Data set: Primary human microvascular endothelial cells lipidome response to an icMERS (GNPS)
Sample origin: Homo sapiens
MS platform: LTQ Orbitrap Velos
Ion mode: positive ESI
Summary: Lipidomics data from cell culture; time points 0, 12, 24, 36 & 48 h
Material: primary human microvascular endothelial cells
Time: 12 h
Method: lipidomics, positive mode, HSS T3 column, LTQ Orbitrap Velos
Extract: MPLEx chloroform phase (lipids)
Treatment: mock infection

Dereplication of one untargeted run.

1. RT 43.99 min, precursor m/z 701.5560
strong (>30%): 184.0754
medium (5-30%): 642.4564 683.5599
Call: Likely formula C39H77N2O6P ([M+H]+, ion C39H78N2O6P+).
Peak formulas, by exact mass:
  184.0754 C12H10NO+

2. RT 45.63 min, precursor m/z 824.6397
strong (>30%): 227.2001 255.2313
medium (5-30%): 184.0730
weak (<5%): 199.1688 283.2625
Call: Likely formula C44H86O12 ([M+NH4]+, ion C44H90NO12+). Class: Glycerolipids.
Peak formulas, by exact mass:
  184.0730 C9H12O4+•
  227.2001 C14H27O2+
  255.2313 C16H31O2+
Structure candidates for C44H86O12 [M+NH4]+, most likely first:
  CCCCCCCCCCCCCC(=O)OCCOCCOCCOCCOCCOCCOCCOCCOCCOC(=O)CCCCCCCCCCC (in silico) (0.21)
  something else (0.79)

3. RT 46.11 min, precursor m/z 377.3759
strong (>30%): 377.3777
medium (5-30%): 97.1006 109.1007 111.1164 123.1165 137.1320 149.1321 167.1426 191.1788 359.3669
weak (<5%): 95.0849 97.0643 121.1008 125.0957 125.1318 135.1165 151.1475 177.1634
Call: Ion formula probably C26H49O+.
Peak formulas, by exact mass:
  95.0849 C7H11+
  97.0643 C6H9O+
  97.1006 C7H13+
  109.1007 C8H13+
  111.1164 C8H15+
  121.1008 C9H13+
  123.1165 C9H15+
  125.0957 C8H13O+
  125.1318 C9H17+
  135.1165 C10H15+
  137.1320 C10H17+
  149.1321 C11H17+
  151.1475 C11H19+
  167.1426 C11H19O+
  177.1634 C13H21+
  191.1788 C14H23+
  359.3669 C26H47+ loss of H2O
  377.3777 C26H49O+ precursor

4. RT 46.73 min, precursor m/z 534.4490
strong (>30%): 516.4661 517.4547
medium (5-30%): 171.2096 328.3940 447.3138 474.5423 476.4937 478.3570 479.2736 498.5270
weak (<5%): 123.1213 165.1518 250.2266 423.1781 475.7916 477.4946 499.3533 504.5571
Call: Unassigned.

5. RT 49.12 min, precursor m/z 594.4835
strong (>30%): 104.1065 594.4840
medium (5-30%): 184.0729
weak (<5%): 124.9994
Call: Composition C32H69NO6P+; not identified further. Class: Glycerophospholipids.
Peak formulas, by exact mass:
  104.1065 C5H14NO+
  124.9994 C2H6O4P+
  184.0729 C5H15NO4P+
  594.4840 C32H69NO6P+ precursor

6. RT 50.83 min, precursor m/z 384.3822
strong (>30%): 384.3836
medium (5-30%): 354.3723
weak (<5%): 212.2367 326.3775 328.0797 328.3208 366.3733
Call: Composition C24H50NO2+; not identified further.
Peak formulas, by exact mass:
  212.2367 C14H30N+
  326.3775 C22H48N+ loss of C2H2O2
  328.3208 C20H42NO2+ loss of C4H8
  354.3723 C23H48NO+ loss of CH2O
  366.3733 C24H48NO+ loss of H2O
  384.3836 C24H50NO2+ precursor

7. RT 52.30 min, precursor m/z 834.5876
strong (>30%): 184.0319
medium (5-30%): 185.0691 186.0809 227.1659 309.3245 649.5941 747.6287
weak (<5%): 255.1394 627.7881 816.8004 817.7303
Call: Not annotated.

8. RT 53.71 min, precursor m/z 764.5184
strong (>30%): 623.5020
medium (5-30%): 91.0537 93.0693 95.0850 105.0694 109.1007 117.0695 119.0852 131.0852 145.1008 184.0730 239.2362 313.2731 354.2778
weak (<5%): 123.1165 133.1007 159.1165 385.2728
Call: Composition C43H75NO8P+; not identified further. Class: Glycerophospholipids.
Peak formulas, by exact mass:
  91.0537 C7H7+
  93.0693 C7H9+
  95.0850 C7H11+
  105.0694 C8H9+
  109.1007 C8H13+
  117.0695 C9H9+
  119.0852 C9H11+
  123.1165 C9H15+
  131.0852 C10H11+
  133.1007 C10H13+
  145.1008 C11H13+
  159.1165 C12H15+
  184.0730 C5H15NO4P+
  239.2362 C16H31O+
  313.2731 C19H37O3+
  354.2778 C24H36NO+
  385.2728 C25H37O3+
  623.5020 C41H67O4+

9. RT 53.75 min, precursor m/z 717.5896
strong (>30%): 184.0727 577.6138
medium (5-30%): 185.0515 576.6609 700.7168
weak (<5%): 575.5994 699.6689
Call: Level 3: SM 35:1;O2 | C40H81N2O6P | [M+H]+. Sum composition; the individual chains are not resolved.
Peak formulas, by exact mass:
  184.0727 C5H15NO4P+

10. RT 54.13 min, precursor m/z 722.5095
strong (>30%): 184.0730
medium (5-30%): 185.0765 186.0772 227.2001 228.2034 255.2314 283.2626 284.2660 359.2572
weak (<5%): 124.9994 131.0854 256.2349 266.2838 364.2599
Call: Composition C41H73NO7P+; not identified further. Class: Glycerophospholipids.
Peak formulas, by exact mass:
  184.0730 C5H15NO4P+
  227.2001 C14H27O2+
  255.2314 C16H31O2+
  283.2626 C18H35O2+
  359.2572 C23H35O3+
  364.2599 C18H39NO4P+

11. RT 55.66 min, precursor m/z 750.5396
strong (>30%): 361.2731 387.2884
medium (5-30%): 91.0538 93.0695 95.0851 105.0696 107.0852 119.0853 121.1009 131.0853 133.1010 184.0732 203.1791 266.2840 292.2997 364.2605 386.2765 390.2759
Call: Composition C43H77NO7P+; not identified further. Class: Glycerophospholipids.
Peak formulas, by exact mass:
  91.0538 C7H7+
  93.0695 C7H9+
  95.0851 C7H11+
  105.0696 C8H9+
  107.0852 C8H11+
  119.0853 C9H11+
  121.1009 C9H13+
  131.0853 C10H11+
  133.1010 C10H13+
  184.0732 C5H15NO4P+
  203.1791 C15H23+
  266.2840 C18H36N+
  292.2997 C20H38N+
  361.2731 C23H37O3+
  387.2884 C25H39O3+

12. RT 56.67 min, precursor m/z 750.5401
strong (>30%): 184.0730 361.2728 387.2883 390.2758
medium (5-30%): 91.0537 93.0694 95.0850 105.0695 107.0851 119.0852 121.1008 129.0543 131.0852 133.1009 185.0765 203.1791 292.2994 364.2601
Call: Composition C43H77NO7P+; not identified further. Class: Glycerophospholipids.
Peak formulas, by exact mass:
  91.0537 C7H7+
  93.0694 C7H9+
  95.0850 C7H11+
  105.0695 C8H9+
  107.0851 C8H11+
  119.0852 C9H11+
  121.1008 C9H13+
  129.0543 C6H9O3+
  131.0852 C10H11+
  133.1009 C10H13+
  184.0730 C5H15NO4P+
  203.1791 C15H23+
  292.2994 C20H38N+
  361.2728 C23H37O3+
  364.2601 C18H39NO4P+
  387.2883 C25H39O3+
  390.2758 C20H41NO4P+

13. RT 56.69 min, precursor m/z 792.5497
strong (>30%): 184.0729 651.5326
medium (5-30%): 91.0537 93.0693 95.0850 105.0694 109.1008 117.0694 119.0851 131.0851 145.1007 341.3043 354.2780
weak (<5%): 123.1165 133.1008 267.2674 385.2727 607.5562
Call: Composition C45H79NO8P+; not identified further. Class: Glycerophospholipids.
Peak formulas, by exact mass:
  91.0537 C7H7+
  93.0693 C7H9+
  95.0850 C7H11+
  105.0694 C8H9+
  109.1008 C8H13+
  117.0694 C9H9+
  119.0851 C9H11+
  131.0851 C10H11+
  133.1008 C10H13+
  145.1007 C11H13+
  184.0729 C5H15NO4P+
  267.2674 C18H35O+
  341.3043 C21H41O3+
  354.2780 C24H36NO+
  651.5326 C43H71O4+

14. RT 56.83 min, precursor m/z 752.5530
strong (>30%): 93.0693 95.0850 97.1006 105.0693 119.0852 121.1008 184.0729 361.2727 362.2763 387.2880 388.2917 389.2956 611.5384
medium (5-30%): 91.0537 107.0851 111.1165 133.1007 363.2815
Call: Precursor ion composition C43H79NO7P+; no structure assigned.
Peak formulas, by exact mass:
  91.0537 C7H7+
  93.0693 C7H9+
  95.0850 C7H11+
  97.1006 C7H13+
  105.0693 C8H9+
  107.0851 C8H11+
  111.1165 C8H15+
  119.0852 C9H11+
  121.1008 C9H13+
  133.1007 C10H13+
  184.0729 C5H15NO4P+
  361.2727 C23H37O3+
  387.2880 C25H39O3+
  611.5384 C41H71O3+

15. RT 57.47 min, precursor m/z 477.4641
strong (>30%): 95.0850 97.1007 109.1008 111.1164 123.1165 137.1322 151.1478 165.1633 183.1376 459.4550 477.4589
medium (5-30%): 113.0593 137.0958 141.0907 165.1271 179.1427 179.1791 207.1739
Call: Composition C32H61O2+; not identified further.
Peak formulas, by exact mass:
  95.0850 C7H11+
  97.1007 C7H13+
  109.1008 C8H13+
  111.1164 C8H15+
  113.0593 C6H9O2+
  123.1165 C9H15+
  137.0958 C9H13O+
  137.1322 C10H17+
  141.0907 C8H13O2+
  151.1478 C11H19+
  165.1271 C11H17O+
  165.1633 C12H21+
  179.1427 C12H19O+
  179.1791 C13H23+
  183.1376 C11H19O2+
  207.1739 C14H23O+
  459.4550 C32H59O+ loss of H2O

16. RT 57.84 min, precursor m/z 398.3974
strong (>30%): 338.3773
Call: Likely formula C25H51NO2 ([M+H]+, ion C25H52NO2+).
Peak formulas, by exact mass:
  338.3773 C23H48N+ loss of C2H4O2

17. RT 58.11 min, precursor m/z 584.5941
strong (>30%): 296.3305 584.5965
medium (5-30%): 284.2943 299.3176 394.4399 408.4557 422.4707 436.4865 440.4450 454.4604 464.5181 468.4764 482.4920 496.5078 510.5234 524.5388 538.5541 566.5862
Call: Ion formula probably C37H78NO3+.
Peak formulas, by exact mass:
  284.2943 C18H38NO+
  296.3305 C20H42N+
  394.4399 C27H56N+
  408.4557 C28H58N+
  422.4707 C29H60N+
  436.4865 C30H62N+
  440.4450 C28H58NO2+
  454.4604 C29H60NO2+
  464.5181 C32H66N+
  468.4764 C30H62NO2+
  482.4920 C31H64NO2+
  496.5078 C32H66NO2+ loss of C5H12O
  510.5234 C33H68NO2+ loss of C4H10O
  524.5388 C34H70NO2+ loss of C3H8O
  538.5541 C35H72NO2+ loss of C2H6O
  566.5862 C37H76NO2+ loss of H2O
  584.5965 C37H78NO3+ precursor

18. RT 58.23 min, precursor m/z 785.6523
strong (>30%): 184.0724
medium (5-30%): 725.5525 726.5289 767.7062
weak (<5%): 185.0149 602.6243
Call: [M+H]+ of SM 40:2;O2, C45H89N2O6P (rule-based lipid annotation).
Peak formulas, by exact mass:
  184.0724 C5H15NO4P+

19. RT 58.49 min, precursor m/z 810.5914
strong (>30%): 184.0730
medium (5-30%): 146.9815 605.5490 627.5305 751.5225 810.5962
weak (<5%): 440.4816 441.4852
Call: Composition C44H86NNaO8P+; not identified further. Class: Glycerophospholipids.
Peak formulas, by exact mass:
  146.9815 C2H5NaO4P+
  751.5225 C41H77NaO8P+ loss of C3H9N
  810.5962 C44H86NNaO8P+ precursor

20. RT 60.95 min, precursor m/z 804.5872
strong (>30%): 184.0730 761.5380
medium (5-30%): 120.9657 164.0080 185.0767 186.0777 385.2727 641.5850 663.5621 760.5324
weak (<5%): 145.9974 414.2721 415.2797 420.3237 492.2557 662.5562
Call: Composition C47H83NO7P+; not identified further.
Peak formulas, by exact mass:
  184.0730 C5H15NO4P+
  385.2727 C25H37O3+
  641.5850 C43H77O3+

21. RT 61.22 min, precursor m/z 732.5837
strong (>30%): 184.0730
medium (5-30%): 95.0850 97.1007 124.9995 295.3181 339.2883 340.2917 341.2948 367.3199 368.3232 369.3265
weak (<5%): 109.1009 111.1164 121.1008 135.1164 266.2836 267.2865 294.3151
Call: Lipid: PC O-33:1 (C41H82NO7P, [M+H]+).
Peak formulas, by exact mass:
  95.0850 C7H11+
  97.1007 C7H13+
  109.1009 C8H13+
  121.1008 C9H13+
  124.9995 C2H6O4P+
  184.0730 C5H15NO4P+
  294.3151 C20H40N+
  339.2883 C21H39O3+
  367.3199 C23H43O3+

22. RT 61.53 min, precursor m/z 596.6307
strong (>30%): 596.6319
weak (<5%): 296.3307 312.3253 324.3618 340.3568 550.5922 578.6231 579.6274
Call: Composition C39H82NO2+; not identified further.
Peak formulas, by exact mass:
  296.3307 C20H42N+
  312.3253 C20H42NO+
  324.3618 C22H46N+
  340.3568 C22H46NO+
  550.5922 C37H76NO+ loss of C2H6O
  578.6231 C39H80NO+ loss of H2O
  596.6319 C39H82NO2+ precursor

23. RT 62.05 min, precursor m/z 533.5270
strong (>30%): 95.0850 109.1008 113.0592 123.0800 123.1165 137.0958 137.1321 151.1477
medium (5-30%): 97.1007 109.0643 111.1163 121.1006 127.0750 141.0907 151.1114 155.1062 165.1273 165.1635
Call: Composition C36H69O2+; not identified further.
Peak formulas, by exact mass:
  95.0850 C7H11+
  97.1007 C7H13+
  109.0643 C7H9O+
  109.1008 C8H13+
  111.1163 C8H15+
  113.0592 C6H9O2+
  121.1006 C9H13+
  123.0800 C8H11O+
  123.1165 C9H15+
  127.0750 C7H11O2+
  137.0958 C9H13O+
  137.1321 C10H17+
  141.0907 C8H13O2+
  151.1114 C10H15O+
  151.1477 C11H19+
  155.1062 C9H15O2+
  165.1273 C11H17O+
  165.1635 C12H21+

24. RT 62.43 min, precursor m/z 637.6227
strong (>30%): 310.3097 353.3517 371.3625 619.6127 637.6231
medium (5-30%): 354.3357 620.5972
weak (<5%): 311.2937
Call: Likely formula C40H80N2O3 ([M+H]+, ion C40H81N2O3+). Class: Fatty Acyls.
Peak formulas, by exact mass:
  310.3097 C20H40NO+
  353.3517 C22H45N2O+
  354.3357 C22H44NO2+
  371.3625 C22H47N2O2+
  619.6127 C40H79N2O2+ loss of H2O
  620.5972 C40H78NO3+ loss of NH3
  637.6231 C40H81N2O3+ precursor
Structure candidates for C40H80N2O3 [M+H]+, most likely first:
  CCCCCCCCCCCCCCCCCC(=O)NCCN(CCO)C(=O)CCCCCCCCCCCCCCCCC (0.45)
  CCCCCCCCCCCCCCCCCC(=O)OCCN(CCN)C(=O)CCCCCCCCCCCCCCCCC (in silico) (0.08)
  something else (0.47)

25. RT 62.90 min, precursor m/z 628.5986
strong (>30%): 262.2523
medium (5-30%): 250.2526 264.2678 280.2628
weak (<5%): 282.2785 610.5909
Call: Composition C42H78NO2+; not identified further.
Peak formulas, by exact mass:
  250.2526 C17H32N+
  262.2523 C18H32N+
  264.2678 C18H34N+
  280.2628 C18H34NO+

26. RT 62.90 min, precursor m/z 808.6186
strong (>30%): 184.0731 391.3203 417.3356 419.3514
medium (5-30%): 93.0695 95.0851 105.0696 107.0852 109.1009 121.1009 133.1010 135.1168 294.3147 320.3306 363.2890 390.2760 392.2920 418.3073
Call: Composition C47H87NO7P+; not identified further.
Peak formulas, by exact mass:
  93.0695 C7H9+
  95.0851 C7H11+
  105.0696 C8H9+
  107.0852 C8H11+
  109.1009 C8H13+
  121.1009 C9H13+
  133.1010 C10H13+
  135.1168 C10H15+
  184.0731 C5H15NO4P+
  294.3147 C20H40N+
  320.3306 C22H42N+
  363.2890 C23H39O3+
  391.3203 C25H43O3+
  417.3356 C27H45O3+
  419.3514 C27H47O3+

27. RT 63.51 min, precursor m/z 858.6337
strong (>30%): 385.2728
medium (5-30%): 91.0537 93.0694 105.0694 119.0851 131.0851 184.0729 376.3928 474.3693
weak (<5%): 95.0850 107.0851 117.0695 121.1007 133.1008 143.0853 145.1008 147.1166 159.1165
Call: Composition C51H89NO7P+; not identified further. Class: Glycerophospholipids.
Peak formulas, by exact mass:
  91.0537 C7H7+
  93.0694 C7H9+
  95.0850 C7H11+
  105.0694 C8H9+
  107.0851 C8H11+
  119.0851 C9H11+
  131.0851 C10H11+
  133.1008 C10H13+
  184.0729 C5H15NO4P+
  376.3928 C26H50N+
  385.2728 C25H37O3+

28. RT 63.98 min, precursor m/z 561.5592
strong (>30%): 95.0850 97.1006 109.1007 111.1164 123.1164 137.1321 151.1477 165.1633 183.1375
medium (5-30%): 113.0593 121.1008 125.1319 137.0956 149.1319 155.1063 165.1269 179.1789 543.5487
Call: Ion formula probably C38H73O2+.
Peak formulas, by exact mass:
  95.0850 C7H11+
  97.1006 C7H13+
  109.1007 C8H13+
  111.1164 C8H15+
  113.0593 C6H9O2+
  121.1008 C9H13+
  123.1164 C9H15+
  125.1319 C9H17+
  137.0956 C9H13O+
  137.1321 C10H17+
  149.1319 C11H17+
  151.1477 C11H19+
  155.1063 C9H15O2+
  165.1269 C11H17O+
  165.1633 C12H21+
  179.1789 C13H23+
  183.1375 C11H19O2+
  543.5487 C38H71O+ loss of H2O

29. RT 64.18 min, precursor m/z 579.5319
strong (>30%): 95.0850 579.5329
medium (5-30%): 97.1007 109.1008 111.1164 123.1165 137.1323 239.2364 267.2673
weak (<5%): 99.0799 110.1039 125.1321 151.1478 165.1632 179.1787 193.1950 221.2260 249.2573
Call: Composition C37H71O4+; not identified further. Class: Glycerolipids.
Peak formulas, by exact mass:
  95.0850 C7H11+
  97.1007 C7H13+
  109.1008 C8H13+
  111.1164 C8H15+
  123.1165 C9H15+
  125.1321 C9H17+
  137.1323 C10H17+
  151.1478 C11H19+
  165.1632 C12H21+
  221.2260 C16H29+
  239.2364 C16H31O+
  249.2573 C18H33+
  267.2673 C18H35O+
  579.5329 C37H71O4+ precursor
